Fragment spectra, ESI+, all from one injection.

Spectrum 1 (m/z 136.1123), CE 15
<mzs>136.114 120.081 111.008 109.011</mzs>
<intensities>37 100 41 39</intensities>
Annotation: The ion is C9H14N+. RT = 12.0 min.
Annotated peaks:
- 120.081 C8H10N+ (loss of CH4)
- 136.114 C9H14N+ precursor

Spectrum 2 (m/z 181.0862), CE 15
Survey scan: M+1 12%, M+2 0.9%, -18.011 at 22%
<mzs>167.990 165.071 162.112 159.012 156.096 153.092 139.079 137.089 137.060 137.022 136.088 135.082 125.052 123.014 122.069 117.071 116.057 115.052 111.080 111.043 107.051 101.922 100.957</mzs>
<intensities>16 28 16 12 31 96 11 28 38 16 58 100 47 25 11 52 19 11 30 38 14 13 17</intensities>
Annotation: The ion is C10H13O3+. RT = 3.4 min.
Annotated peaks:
- 111.043 C6H7O2+ (loss of C4H6O)
- 111.080 C7H11O+ (loss of C3H2O2)
- 117.071 C9H9+ (loss of CH2O2 + H2O)
- 135.082 C9H11O+ (loss of CH2O2)
- 137.060 C8H9O2+ (loss of C2H4O)
- 153.092 C9H13O2+ (loss of CO)

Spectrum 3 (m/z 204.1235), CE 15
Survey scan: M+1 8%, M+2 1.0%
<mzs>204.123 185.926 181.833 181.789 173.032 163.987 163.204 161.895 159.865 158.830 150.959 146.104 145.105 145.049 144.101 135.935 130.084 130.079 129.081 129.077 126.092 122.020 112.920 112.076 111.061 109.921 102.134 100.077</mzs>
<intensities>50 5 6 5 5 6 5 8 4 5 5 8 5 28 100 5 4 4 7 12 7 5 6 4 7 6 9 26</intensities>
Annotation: The ion is C9H18NO4+. RT = 0.8 min.
Annotated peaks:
- 100.077 C5H10NO+
- 112.076 C6H10NO+ (loss of C3H8O3)
- 126.092 C7H12NO+ (loss of C2H6O3)
- 144.101 C7H14NO2+ (loss of C2H4O2)
- 145.049 C6H9O4+ (loss of C3H9N)
- 204.123 C9H18NO4+ precursor

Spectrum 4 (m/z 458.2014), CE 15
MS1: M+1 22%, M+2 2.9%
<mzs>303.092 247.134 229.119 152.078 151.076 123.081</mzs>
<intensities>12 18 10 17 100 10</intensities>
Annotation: C21H32NO10+; most likely C21H28O10 as [M+NH4]+. No structure assigned. RT = 5.4 min.
Annotated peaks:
- 123.081 C8H11O+
- 151.076 C9H11O2+
- 247.134 C15H19O3+
Ranked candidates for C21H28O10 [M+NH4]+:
- gamma-CEHC glucuronide, Cc1c(OC2OC(C(=O)O)C(O)C(O)C2O)cc2c(c1C)OC(C)(CCC(=O)O)CC2 0.16
- not listed 0.84

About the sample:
Mass spectrometer: Waters SYNAPT G2-S
